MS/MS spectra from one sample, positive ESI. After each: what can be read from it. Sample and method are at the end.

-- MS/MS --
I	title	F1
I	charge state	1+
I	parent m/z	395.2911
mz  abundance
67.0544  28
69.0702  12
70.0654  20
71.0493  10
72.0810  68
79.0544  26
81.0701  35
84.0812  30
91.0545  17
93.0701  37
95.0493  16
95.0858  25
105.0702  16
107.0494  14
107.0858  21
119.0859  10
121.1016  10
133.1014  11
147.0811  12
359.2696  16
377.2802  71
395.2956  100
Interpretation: No confident match or formula. RT = 4.5 min

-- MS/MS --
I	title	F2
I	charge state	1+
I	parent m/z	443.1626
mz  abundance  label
57.0703  43  C4H9+
72.0446  9  C3H6NO+
72.0811  8  C4H10N+
84.0809  12  C5H10N+
85.0649  16  C5H9O+
88.0218  11  C3H6NS+
99.0556  10  C4H7N2O+
114.0374  9  C5H8NS+
117.0339  18  C8H5O+
124.0758  7  C7H10NO+
132.0482  10  C5H10NOS+
137.0600  7  C8H9O2+
142.0867  21  C7H12NO2+
145.0288  40  C9H5O2+
159.0590  21  C6H11N2OS+
177.0550  61  C10H9O3+
184.0981  9  C9H14NO3+
250.1443  8  C14H20NO3+
261.1272  40  C11H21N2O3S+
267.1711  26
345.1846  100  C16H29N2O4S+ loss of H3PO4
359.1042  14  C11H24N2O7PS+ loss of C5H8O
Interpretation: C16H32N2O8PS+; most likely C16H31N2O8PS as [M+H]+. No structure assigned. RT = 4.6 min.
Candidates for C16H31N2O8PS [M+H]+, with the chance of each: CC(C)CC(=O)SCCNC(=O)CCNC(=O)C(O)C(C)(C)COP(=O)(O)O (in silico), p=0.06; CCC(C)C(=O)SCCNC(=O)CCNC(=O)C(O)C(C)(C)COP(=O)(O)O (in silico), p=0.04; CCCCC(=O)SCCNC(=O)CCNC(=O)C(O)C(C)(C)COP(=O)(O)O (in silico), p=0.03; other, p=0.87

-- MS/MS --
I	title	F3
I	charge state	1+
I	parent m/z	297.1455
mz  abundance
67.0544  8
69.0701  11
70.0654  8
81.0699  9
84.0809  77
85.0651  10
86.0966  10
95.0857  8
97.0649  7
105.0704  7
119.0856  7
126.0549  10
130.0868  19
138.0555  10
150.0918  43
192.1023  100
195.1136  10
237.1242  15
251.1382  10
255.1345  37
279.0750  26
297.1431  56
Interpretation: No confident match or formula. RT = 4.4 min

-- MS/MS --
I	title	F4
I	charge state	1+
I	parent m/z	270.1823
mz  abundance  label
55.0546  4  C4H7+
67.0544  6  C5H7+
69.0700  4  C5H9+
70.0651  15  C4H8N+
81.0701  8  C6H9+
82.0656  3
84.0809  7  C5H10N+
93.0699  3
105.0703  8  C8H9+
107.0860  3
112.0509  3
140.1432  3
154.1593  13  C10H20N+
182.1542  31  C11H20NO+ loss of C2H4N2O2
200.1651  8  C11H22NO2+ loss of C2H2N2O
224.1417  6
224.1763  21  C12H22N3O+ loss of CH2O2
226.1045  3
252.1281  4
252.1711  100  C13H22N3O2+ loss of H2O
262.9620  3
270.1812  51  precursor
Interpretation: Formula only (level 4): C13H23N3O3, [M+H]+. RT = 4.1 min

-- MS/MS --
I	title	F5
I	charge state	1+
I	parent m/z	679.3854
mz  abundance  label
70.0654  6  C4H8N+
81.0700  16  C6H9+
84.0809  5  C5H10N+
93.0701  9  C7H9+
95.0857  8  C7H11+
105.0701  7  C8H9+
107.0859  9  C8H11+
109.1015  5  C8H13+
119.0858  8  C9H11+
121.1014  6
126.0222  43  C2H8NO3S+
133.1015  8  C10H13+
135.1172  8  C10H15+
147.1171  7  C11H15+
149.1326  6  C11H17+
159.1172  5  C12H15+
161.1330  11  C12H17+
201.1640  7  C15H21+
208.0639  8  C7H14NO4S+
339.2688  7  C24H35O+
464.2837  100
482.2939  14  C26H44NO5S+
Interpretation: C32H59N2O11S+; most likely C32H55NO11S as [M+NH4]+. No structure assigned. Likely class: Steroids and steroid derivatives. RT = 4.8 min.
Candidates for C32H55NO11S [M+NH4]+, with the chance of each: CC(CCC(=O)NCCS(=O)(=O)O)C1CCC2C3C(O)CC4CC(OC5OC(CO)C(O)C(O)C5O)CCC4(C)C3CCC12C (in silico), p=0.09; CC(CCC(=O)NCCS(=O)(=O)O)C1CCC2C3C(OC4OC(CO)C(O)C(O)C4O)CC4CC(O)CCC4(C)C3CCC12C (in silico), p=0.03; other, p=0.88

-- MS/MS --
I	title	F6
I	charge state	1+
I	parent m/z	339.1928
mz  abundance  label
55.0547  8  C4H7+
81.0699  6  C6H9+
83.0856  6  C6H11+
84.0809  9  C5H10N+
91.0543  4  C7H7+
93.0701  7  C7H9+
95.0494  5  C6H7O+
95.0858  5  C7H11+
103.0545  8  C8H7+
105.0700  5  C8H9+
122.0602  6  C7H8NO+
123.0443  41  C7H7O2+
126.0918  7  C7H12NO+
131.0494  12  C9H7O+
136.0760  72  C8H10NO+
149.0600  6  C9H9O2+
152.0710  7  C8H10NO2+
164.0709  100  C9H10NO2+
182.0816  76  C9H12NO3+
203.0016  5
289.1555  7  C16H21N2O3+ loss of CH6O2
339.1954  9  precursor
Interpretation: Ion formula probably C17H27N2O5+. Another ion of the same compound would help confirm this. RT = 4.6 min

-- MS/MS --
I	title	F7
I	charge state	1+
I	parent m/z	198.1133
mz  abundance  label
79.0545  2
81.0701  2
93.0701  3
95.0859  3
96.0448  5  C5H6NO+
96.0810  5  C6H10N+
110.0602  6  C6H8NO+ loss of C4H8O2
124.0760  100  C7H10NO+ loss of C3H6O2
138.0916  24  C8H12NO+ loss of C2H4O2
149.0602  2
152.1073  9  C9H14NO+ loss of CH2O2
166.0869  9  C9H12NO2+ loss of CH4O
198.1128  33  precursor
Interpretation: C10H16NO3+; most likely C10H15NO3 as [M+H]+. No structure assigned. RT = 4.5 min

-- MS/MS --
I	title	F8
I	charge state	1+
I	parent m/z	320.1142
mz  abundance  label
55.0545  10  C4H7+
58.0655  21  C3H8N+
67.0545  14  C5H7+
69.0702  10  C5H9+
70.0652  17  C4H8N+
81.0701  14  C6H9+
82.0654  10  C5H8N+
84.0809  100  C5H10N+
85.0651  9  C5H9O+
86.0966  22  C5H12N+
91.0544  11  C7H7+
95.0494  10  C6H7O+
100.0754  11  C5H10NO+
107.0858  10  C8H11+
130.0869  11  C6H12NO2+
148.1121  16  C10H14N+
161.1075  49
177.1387  16
211.0759  29  C14H11O2+
257.0811  21  C15H13O4+ loss of CH5NO2
274.1578  9
279.0950  11
Interpretation: Ion formula C16H18NO6+; adduct and structure open. RT = 4.0 min

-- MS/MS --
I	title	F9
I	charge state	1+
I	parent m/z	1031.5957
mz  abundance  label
81.0700  8  C6H9+
93.0702  10  C7H9+
95.0857  7  C7H11+
105.0700  8  C8H9+
107.0860  7  C8H11+
108.0117  6  C2H6NO2S+
119.0859  9  C9H11+
126.0222  100  C2H8NO3S+
133.1017  9  C10H13+
145.1013  7  C11H13+
147.1171  10  C11H15+
157.1015  7  C12H13+
159.1172  13  C12H15+
161.1328  12  C12H17+
173.1328  6  C13H17+
208.0645  7  C7H14NO4S+
319.2432  7
337.2533  17
355.2629  6  C24H35O2+
462.2677  44  C26H40NO4S+
480.2784  87
498.2897  12
Interpretation: Ion formula C52H91N2O14S2+; adduct and structure open. Likely class: Steroids and steroid derivatives. RT = 4.9 min.
Candidates for C26H45NO7S [2M+H]+, with the chance of each: taurohyocholic acid, CC(CCC(=O)NCCS(=O)(=O)O)C1CCC2C3C(O)C(O)C4CC(O)CCC4(C)C3CCC12C, p=0.30; other, p=0.70

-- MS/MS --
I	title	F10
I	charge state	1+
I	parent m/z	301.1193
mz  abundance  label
55.0182  7  C3H3O+
67.0544  6  C5H7+
81.0699  8  C6H9+
84.0808  12  C5H10N+
106.0653  6  C7H8N+
124.0758  13  C7H10NO+
135.0684  10  C8H9NO+•
148.0760  67  C9H10NO+
198.0794  17  C12H10N2O+•
212.0943  13  C13H12N2O+•
213.1024  21  C13H13N2O+ loss of C3H4O3
225.0670  11  C13H9N2O2+ loss of C3H8O2
226.0741  34  C13H10N2O2+•
227.0818  6  C13H11N2O2+ loss of C3H6O2
227.1178  21  C14H15N2O+ loss of C2H2O3
229.0977  21  C13H13N2O2+ loss of C3H4O2
240.0895  17  C14H12N2O2+•
241.0975  96  C14H13N2O2+ loss of C2H4O2
255.1130  52  C15H15N2O2+ loss of CH2O2
273.1585  10
283.1082  100  C16H15N2O3+ loss of H2O
301.1183  25  precursor
Interpretation: C16H17N2O4+; most likely C16H16N2O4 as [M+H]+. No structure assigned. RT = 4.7 min.
Candidates for C16H16N2O4 [M+H]+, with the chance of each: C=CC1=C(C)C(=CC2=NC(=O)C(CCC(=O)O)=C2C)NC1=O, p=0.15; other, p=0.85

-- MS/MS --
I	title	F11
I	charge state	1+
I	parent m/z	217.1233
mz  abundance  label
55.0546  9  C4H7+
79.0544  26  C6H7+
81.0701  51  C6H9+
91.0542  19  C7H7+
93.0700  19  C7H9+
97.0645  9  C6H9O+
105.0703  15  C8H9+
109.0649  32  C7H9O+
119.0857  11  C9H11+ loss of C5H6O2
121.0650  76  C8H9O+ loss of C6H8O
127.0753  23  C7H11O2+ loss of C7H6
129.0703  14  C10H9+ loss of C4H8O2
133.1022  9  C10H13+ loss of C4H4O2
135.0806  10  C9H11O+ loss of C5H6O
143.0858  19  C11H11+ loss of C3H6O2
156.0937  10  C12H12+•
157.1017  21  C12H13+ loss of C2H4O2
171.1171  24  C13H15+ loss of CH2O2
173.0966  9  C12H13O+ loss of C2H4O
175.1121  12  C12H15O+ loss of C2H2O
199.1124  51  C14H15O+ loss of H2O
217.1222  100  precursor
Interpretation: Ion formula C14H17O2+; adduct and structure open. RT = 4.4 min

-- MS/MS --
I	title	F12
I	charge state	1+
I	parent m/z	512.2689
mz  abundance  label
81.0701  7  C6H9+
91.0544  6  C7H7+
95.0856  6  C7H11+
97.0649  6  C6H9O+
105.0701  6  C8H9+
107.0856  6  C8H11+
119.0856  9  C9H11+
126.0222  31  C2H8NO3S+
131.0857  6  C10H11+
143.0860  7  C11H11+
157.1013  8  C12H13+
169.1017  8  C13H13+
183.1168  7  C14H15+
194.1099  8
199.1485  7  C15H19+
209.1328  100  C16H17+
227.1425  11  C16H19O+
315.2111  7  C24H27+
333.2209  26  C24H29O+
351.2319  32  C24H31O2+
458.2333  8
476.2472  34  C26H38NO5S+ loss of 2 H2O
Interpretation: Ion formula C26H42NO7S+; adduct and structure open. Likely class: Steroids and steroid derivatives. RT = 4.9 min

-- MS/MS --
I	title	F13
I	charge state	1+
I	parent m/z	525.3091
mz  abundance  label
55.0546  4  C4H7+
70.0654  3
72.0809  33  C4H10N+
84.0811  5  C5H10N+
86.0966  66  C5H12N+
93.0700  3
103.0547  2
105.0700  2
120.0811  100  C8H10N+
166.0868  7  C9H12NO2+
219.1494  31  C13H19N2O+
247.1447  37  C14H19N2O2+
279.1709  36  C15H23N2O3+
360.2279  5  C20H30N3O3+
Interpretation: C29H41N4O5+; most likely C29H40N4O5 as [M+H]+. No structure assigned. RT = 4.9 min.
Candidates for C29H40N4O5 [M+H]+, with the chance of each: CC(C)CC(NC(=O)C(NC(=O)C(N)Cc1ccccc1)C(C)C)C(=O)NC(Cc1ccccc1)C(=O)O (in silico), p=0.18; CCC(C)C(NC(=O)C(NC(=O)C(N)Cc1ccccc1)C(C)C)C(=O)NC(Cc1ccccc1)C(=O)O (in silico), p=0.05; other, p=0.77

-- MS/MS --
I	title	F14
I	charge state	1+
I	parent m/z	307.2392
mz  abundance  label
55.0546  3
56.0499  3
67.0544  8  C5H7+
70.0653  9  C4H8N+
79.0545  5  C6H7+
81.0701  3
84.0810  100  C5H10N+
85.0649  3
86.0968  4
108.0811  3
121.0887  3
122.0966  4
130.0868  14  C6H12NO2+
146.0603  4
158.0602  5  C10H8NO+
178.1594  62  C12H20N+
213.1027  3
259.1084  8
262.2159  11  C17H28NO+ loss of CH3NO
289.1201  5
289.1538  3
307.2388  72  precursor
Interpretation: Ion formula C18H31N2O2+; adduct and structure open. RT = 3.8 min

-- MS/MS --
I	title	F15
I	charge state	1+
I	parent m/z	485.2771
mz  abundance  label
70.0654  44  C4H8N+
72.0809  22  C4H10N+
84.0810  61  C5H10N+
86.0966  23  C5H12N+
91.0546  9  C7H7+
105.0699  8  C8H9+
107.0494  88  C7H7O+
110.0717  12  C5H8N3+
114.0916  10  C6H12NO+
116.0708  13  C5H10NO2+
120.0810  14  C8H10N+
130.0867  11  C6H12NO2+
155.1181  56  C8H15N2O+
180.1016  10  C10H14NO2+
181.1056  10
206.1180  100  C12H16NO2+
302.1873  19  C17H24N3O2+
303.1702  13  C17H23N2O3+
310.1488  11
320.1975  33  C17H26N3O3+
468.2508  79  C26H34N3O5+ loss of NH3
485.2712  10  precursor
Interpretation: Ion formula C26H37N4O5+; adduct and structure open. RT = 4.3 min

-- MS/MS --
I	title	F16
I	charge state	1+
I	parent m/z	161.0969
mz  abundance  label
55.0182  7  C3H3O+
55.0546  4
67.0544  6  C5H7+ loss of C6H6O
79.0545  11  C6H7+ loss of C5H6O
91.0545  100  C7H7+ loss of C4H6O
104.0500  3
105.0703  57  C8H9+ loss of C3H4O
107.0494  4  C7H7O+ loss of C4H6
115.0545  10  C9H7+ loss of C2H6O
117.0702  54  C9H9+ loss of C2H4O
119.0858  55  C9H11+ loss of C2H2O
128.0625  11  C10H8+•
131.0868  4
133.1016  36  C10H13+ loss of CO
143.0858  12  C11H11+ loss of H2O
161.0966  70  precursor
Interpretation: Ion formula C11H13O+; adduct and structure open. RT = 4.0 min

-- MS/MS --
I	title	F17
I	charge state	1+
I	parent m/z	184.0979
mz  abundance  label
52.9700  2
55.0546  7  C4H7+
70.0653  2
81.0703  2
82.0652  3
83.0855  7  C6H11+
92.9460  3
95.0856  5  C7H11+ loss of C2H3NO3
96.0810  8  C6H10N+ loss of C3H4O3
97.0519  3
100.1124  9  C6H14N+ loss of C3O3
103.9883  3
105.0705  3
110.0605  17  C6H8NO+ loss of C3H6O2
110.0969  5  C7H12N+ loss of C2H2O3
114.1281  57
124.0760  100  C7H10NO+ loss of C2H4O2
138.0555  3
138.0917  32  C8H12NO+ loss of CH2O2
156.1499  5
166.0867  20  C9H12NO2+ loss of H2O
184.0972  50  precursor
Interpretation: Ion formula C9H14NO3+; adduct and structure open. RT = 3.9 min

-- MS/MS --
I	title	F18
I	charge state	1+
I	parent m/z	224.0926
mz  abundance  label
53.0390  3
58.0655  17  C3H8N+
60.0811  9  C3H10N+
79.0544  27  C6H7+
91.0544  27  C7H7+
93.0701  78  C7H9+
95.0493  8  C6H7O+
103.0544  3
105.0452  4
108.0808  7  C7H10N+
113.9639  4
119.0498  10  C8H7O+
121.0524  6
121.0651  21  C8H9O+
122.0603  4  C7H8NO+
135.0679  3
136.0757  6  C8H10NO+ loss of C3H4O3
164.0710  100  C9H10NO2+ loss of C2H4O2
165.0551  41  C9H9O3+ loss of C2H5NO
178.0866  17  C10H12NO2+ loss of CH2O2
206.0814  4
224.0935  49  precursor
Interpretation: Ion formula C11H14NO4+; adduct and structure open. RT = 4.7 min

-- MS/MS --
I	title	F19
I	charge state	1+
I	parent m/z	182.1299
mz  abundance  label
56.0498  2  C3H6N+
56.9425  1
70.0653  3  C4H8N+
72.9373  1
81.0700  4  C6H9+
108.1045  1
112.0871  1
112.1123  5  C7H14N+ loss of C2H2N2O
113.9638  6
122.1047  2
124.0509  13  C5H6N3O+ loss of C4H10
126.0666  24  C5H8N3O+ loss of C4H8
131.9740  2
136.0760  8  C8H10NO+ loss of CH6N2
136.0861  2
138.0664  2  C6H8N3O+ loss of C3H8
139.0744  39  C6H9N3O+•
140.0819  9  C6H10N3O+ loss of C3H6
153.0903  6  C7H11N3O+•
154.1346  2  C8H16N3+ loss of CO
164.0713  5
182.1293  100  precursor
Interpretation: C9H16N3O+; most likely C9H15N3O as [M+H]+. No structure assigned. RT = 3.9 min

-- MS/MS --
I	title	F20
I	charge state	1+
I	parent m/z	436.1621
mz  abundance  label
67.0545  8  C5H7+
69.0700  8  C5H9+
70.0653  16
72.0809  12
79.0544  8  C6H7+
82.0651  8
84.0810  31
85.0285  27  C4H5O2+
86.0968  11
105.0702  19  C8H9+
107.0494  71  C7H7O+
113.0236  8  C5H5O3+
120.0810  9
123.0443  84  C7H7O2+
133.0650  70  C9H9O+
141.0186  13  C6H5O4+
147.0444  14  C9H7O2+
149.0602  8  C9H9O2+
243.1019  100  C15H15O3+
267.1018  11  C17H15O3+
308.1049  20  C19H16O4+•
383.1133  10  C21H19O7+ loss of 2 H2O + NH3
Interpretation: Ion formula C21H26NO9+; adduct and structure open. Likely class: Isoflavonoids. RT = 4.3 min

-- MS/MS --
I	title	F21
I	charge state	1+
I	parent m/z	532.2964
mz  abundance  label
55.0546  11  C4H7+
67.0544  10  C5H7+
81.0701  13  C6H9+
84.0809  15  C5H10N+
93.0701  10  C7H9+
95.0857  20  C7H11+
105.0699  11  C8H9+
110.0714  13
119.0860  11  C9H11+
126.0223  100  C2H8NO3S+
133.1012  9  C10H13+
145.1017  11  C11H13+
157.1014  13  C12H13+
159.1172  9  C12H15+
208.0644  21  C7H14NO4S+
211.1488  13  C16H19+
335.2373  45  C24H31O+
353.2481  22  C24H33O2+
460.2518  27  C26H38NO4S+ loss of H8O4
478.2625  47  C26H40NO5S+ loss of 3 H2O
496.2739  27  C26H42NO6S+ loss of 2 H2O
514.2852  13  C26H44NO7S+ loss of H2O
Interpretation: C26H46NO8S+; most likely C26H45NO8S as [M+H]+. No structure assigned. Likely class: Steroids and steroid derivatives. RT = 4.6 min.
Candidates for C26H45NO8S [M+H]+, with the chance of each: CC(CCC(=O)NCCS(=O)(=O)O)C1CCC2C3C(O)CC4C(O)C(O)CCC4(C)C3CC(O)C12C, p=0.09; CC(CCC(=O)NCCS(=O)(=O)O)C1CCC2(O)C3C(O)CC4CC(O)CC(O)C4(C)C3CCC12C, p=0.05; CC(CC(O)C(=O)NCCS(=O)(=O)O)C1CC(O)C2C3C(O)CC4CC(O)CCC4(C)C3CCC12C, p=0.05; CC(CCC(=O)NCCS(=O)(=O)O)C1CCC2C3C(O)C(O)C4CC(O)CCC4(C)C3CC(O)C12C (in silico), p=0.03; other, p=0.78

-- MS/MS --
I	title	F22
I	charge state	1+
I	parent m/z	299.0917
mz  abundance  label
67.0544  5  C5H7+
69.0700  4  C5H9+
70.0653  5
79.0542  5  C6H7+
81.0701  8  C6H9+
84.0809  4
86.0967  4
91.0543  7  C7H7+
93.0701  5  C7H9+
95.0859  5
105.0701  6  C8H9+
107.0494  100  C7H7O+
107.0857  4
109.1014  4
119.0859  4  C9H11+
145.1016  4
147.0446  4  C9H7O2+
239.0699  11  C15H11O3+ loss of C2H4O2
253.0853  16  C16H13O3+ loss of CH2O2
253.1944  5
281.0818  14  C17H13O4+ loss of H2O
299.0928  11  precursor
Interpretation: Ion formula C17H15O5+; adduct and structure open. RT = 4.4 min.
Candidates for C17H14O5 [M+H]+, with the chance of each: O=C1C=C(c2ccc(O)cc2O)C(Cc2ccc(O)cc2)O1, p=0.41; O=C1OC(Cc2ccc(O)cc2)C(c2ccc(O)cc2)=C1O, p=0.04; other, p=0.55

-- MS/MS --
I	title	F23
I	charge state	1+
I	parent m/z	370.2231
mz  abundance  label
67.0546  12  C5H7+
79.0545  7  C6H7+
81.0701  15  C6H9+
84.0810  17
86.0967  6
91.0545  6  C7H7+
93.0701  12  C7H9+
95.0857  10  C7H11+
105.0702  19  C8H9+
107.0858  9  C8H11+
109.1016  22  C8H13+
119.0858  13  C9H11+
133.1016  7  C10H13+
137.0966  8  C9H13O+
145.1016  7  C11H13+
153.0915  12  C9H13O2+
253.1591  8  C18H21O+
271.1694  31  C18H23O2+ loss of CH9NO4
289.1818  15  C18H25O3+ loss of CH7NO3
307.1900  8  C18H27O4+ loss of CH5NO2
317.1748  6  C19H25O4+ loss of 2 H2O + NH3
335.1857  100  C19H27O5+ loss of H2O + NH3
Interpretation: Ion formula probably C19H32NO6+. RT = 4.5 min

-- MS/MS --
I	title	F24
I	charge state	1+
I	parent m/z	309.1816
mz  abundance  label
55.0546  63  C4H7+
57.0339  13  C3H5O+
67.0545  18  C5H7+
69.0700  10  C5H9+
79.0544  24  C6H7+
81.0701  32  C6H9+
83.0857  82  C6H11+
91.0545  12  C7H7+
93.0700  18  C7H9+
95.0857  35  C7H11+
105.0701  18  C8H9+
107.0856  16  C8H11+
109.0653  11  C7H9O+
119.0857  14  C9H11+
126.0916  86  C7H12NO+
131.0858  12  C10H11+
138.0915  39  C8H12NO+
166.0865  100  C9H12NO2+
184.0971  60  C9H14NO3+
273.1849  16
291.1687  41
291.1986  23
Interpretation: Ion formula probably C16H25N2O4+. RT = 4.5 min

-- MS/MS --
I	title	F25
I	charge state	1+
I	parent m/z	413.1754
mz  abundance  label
67.0545  9  C5H7+
70.0653  22  C4H8N+
72.0446  24  C3H6NO+
72.0809  11  C4H10N+
78.0374  12  C2H8NS+
84.0809  24  C5H10N+
86.0965  17  C5H12N+
102.0374  14  C4H8NS+
107.0494  99  C7H7O+
114.0375  13  C5H8NS+
116.0707  8  C5H10NO2+
131.0643  11  C5H11N2S+
132.0480  15  C5H10NOS+
136.0762  39  C8H10NO+
149.0750  35  C5H13N2OS+
159.0587  8  C6H11N2OS+
164.0708  11  C9H10NO2+
195.0473  7  C10H11O2S+
206.0815  47  C11H12NO3+
250.1438  10  C14H20NO3+
283.1115  100  C13H19N2O3S+
395.1635  42  C19H27N2O5S+ loss of H2O
Interpretation: C19H29N2O6S+; most likely C19H28N2O6S as [M+H]+. No structure assigned. Likely class: Carboxylic acids and derivatives. RT = 4.3 min.
Candidates for C19H28N2O6S [M+H]+, with the chance of each: CC(C)(CO)C(O)C(=O)NCCC(=O)NCCSC(=O)Cc1ccc(O)cc1 (in silico), p=0.18; other, p=0.82

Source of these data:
Organism or sample type: Mus musculus
MS platform: Q Exactive
Method: Q Exactive
Material: feces
Strain: C57BL/6J
Study: Hyperglycemic Gut Antibiotic Resilience
Accession: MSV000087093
